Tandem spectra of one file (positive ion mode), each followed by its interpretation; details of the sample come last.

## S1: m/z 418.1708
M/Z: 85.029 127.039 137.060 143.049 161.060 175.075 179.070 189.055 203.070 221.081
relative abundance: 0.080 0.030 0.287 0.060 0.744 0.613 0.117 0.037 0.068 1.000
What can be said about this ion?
Likely formula C18H24O10 ([M+NH4]+, ion C18H28NO10+). Estimated probability 0.99. Eluted at 203 s.
Annotated peaks: m/z 85.029 C4H5O2+; m/z 137.060 C8H9O2+; m/z 143.049 C10H7O+; m/z 161.060 C10H9O2+; m/z 175.075 C11H11O2+; m/z 179.070 C10H11O3+; m/z 203.070 C12H11O3+; m/z 221.081 C12H13O4+

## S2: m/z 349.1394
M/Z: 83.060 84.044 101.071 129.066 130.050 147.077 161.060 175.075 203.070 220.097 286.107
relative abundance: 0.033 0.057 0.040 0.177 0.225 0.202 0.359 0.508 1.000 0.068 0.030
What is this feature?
Composition C17H21N2O6+; not identified further. Estimated probability 0.99. Eluted at 204 s.
Annotated peaks: m/z 84.044 C4H6NO+; m/z 129.066 C5H9N2O2+; m/z 130.050 C5H8NO3+; m/z 147.077 C5H11N2O3+; m/z 161.060 C10H9O2+; m/z 175.075 C11H11O2+; m/z 203.070 C12H11O3+; m/z 220.097 C12H14NO3+

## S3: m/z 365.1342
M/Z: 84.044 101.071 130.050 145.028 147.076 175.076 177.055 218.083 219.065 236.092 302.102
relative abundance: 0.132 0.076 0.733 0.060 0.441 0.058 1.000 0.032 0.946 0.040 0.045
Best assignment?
Likely formula C17H20N2O7 ([M+H]+, ion C17H21N2O7+). Estimated probability 0.98. Eluted at 206 s.
Annotated peaks: m/z 84.044 C4H6NO+; m/z 101.071 C4H9N2O+; m/z 130.050 C5H8NO3+; m/z 145.028 C9H5O2+; m/z 147.076 C5H11N2O3+; m/z 175.076 C11H11O2+; m/z 177.055 C10H9O3+; m/z 219.065 C12H11O4+; m/z 302.102 C16H16NO5+ loss of CH5NO2
Structure candidates for C17H20N2O7 [M+H]+, most likely first: COc1cc(C=CC(=O)CC(=O)NC(CCC(N)=O)C(=O)O)ccc1O (in silico), p=24%; not listed, p=76%

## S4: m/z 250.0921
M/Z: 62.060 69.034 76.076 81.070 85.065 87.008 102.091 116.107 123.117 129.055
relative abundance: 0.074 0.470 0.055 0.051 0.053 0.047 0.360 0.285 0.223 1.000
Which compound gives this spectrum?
Composition C9H16NO7+; not identified further. Estimated probability 0.94. Eluted at 206 s.
Annotated peaks: m/z 69.034 C4H5O+; m/z 81.070 C6H9+; m/z 85.065 C5H9O+; m/z 87.008 C3H3O3+; m/z 129.055 C6H9O3+

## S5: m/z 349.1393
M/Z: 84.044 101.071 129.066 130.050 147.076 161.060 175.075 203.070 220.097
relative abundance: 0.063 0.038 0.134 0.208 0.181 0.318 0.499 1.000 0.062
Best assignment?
Likely formula C17H20N2O6 ([M+H]+, ion C17H21N2O6+). Estimated probability 0.96. Eluted at 208 s.
Annotated peaks: m/z 84.044 C4H6NO+; m/z 129.066 C5H9N2O2+; m/z 130.050 C5H8NO3+; m/z 147.076 C5H11N2O3+; m/z 161.060 C10H9O2+; m/z 175.075 C11H11O2+; m/z 203.070 C12H11O3+; m/z 220.097 C12H14NO3+
Structure candidates for C17H20N2O6 [M+H]+, most likely first: COc1cc(C=CC=CC(=O)NC(CCC(N)=O)C(=O)O)ccc1O (in silico), p=13%; COc1ccc(C=CC=CC(=O)NC(CCC(N)=O)C(=O)O)cc1O (in silico), p=6%; not listed, p=81%

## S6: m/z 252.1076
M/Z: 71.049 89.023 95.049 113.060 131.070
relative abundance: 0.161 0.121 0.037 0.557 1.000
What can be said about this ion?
Composition C9H18NO7+; not identified further. Estimated probability 1.00. Eluted at 212 s.
Annotated peaks: m/z 71.049 C4H7O+; m/z 89.023 C3H5O3+; m/z 113.060 C6H9O2+; m/z 131.070 C6H11O3+

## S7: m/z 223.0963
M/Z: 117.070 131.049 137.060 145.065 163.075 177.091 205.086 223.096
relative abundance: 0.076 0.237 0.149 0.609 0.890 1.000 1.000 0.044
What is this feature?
Composition C12H15O4+; not identified further. Estimated probability 1.00. Eluted at 212 s.
Annotated peaks: m/z 117.070 C9H9+; m/z 131.049 C9H7O+ loss of C3H8O3; m/z 137.060 C8H9O2+ loss of C4H6O2; m/z 145.065 C10H9O+ loss of C2H6O3; m/z 163.075 C10H11O2+ loss of C2H4O2; m/z 177.091 C11H13O2+ loss of CH2O2; m/z 205.086 C12H13O3+ loss of H2O; m/z 223.096 C12H15O4+ precursor

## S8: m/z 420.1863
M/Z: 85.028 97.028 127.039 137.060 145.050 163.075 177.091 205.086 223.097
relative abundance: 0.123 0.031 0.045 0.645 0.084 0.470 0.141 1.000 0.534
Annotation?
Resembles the [M+NH4]+ spectrum of Benzenepentanoic acid, beta-(hexopyranosyloxy)- (O=C(O)CC(CCc1ccccc1)OC1OC(CO)C(O)C(O)C1O, m/z 374.1809); the precursor differs by +CH2O2. (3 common, 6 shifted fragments) Likely C18H26O10, observed as [M+NH4]+. The formula is firmer than the structure. Eluted at 214 s.
Annotated peaks: m/z 85.028 C4H5O2+; m/z 97.028 C5H5O2+; m/z 137.060 C8H9O2+; m/z 145.050 C6H9O4+; m/z 163.075 C10H11O2+; m/z 177.091 C11H13O2+; m/z 205.086 C12H13O3+; m/z 223.097 C12H15O4+

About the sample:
Source: Arabidopsis thaliana
Instrument: Q Exactive
Study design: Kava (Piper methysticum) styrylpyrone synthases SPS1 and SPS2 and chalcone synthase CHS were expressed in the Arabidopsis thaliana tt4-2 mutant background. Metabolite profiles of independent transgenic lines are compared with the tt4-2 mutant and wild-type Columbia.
Sample: genotype: tt4-2 mutant expressing kava SPS1
Dataset: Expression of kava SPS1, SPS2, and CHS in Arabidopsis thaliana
Tags: kava, Piper methysticum
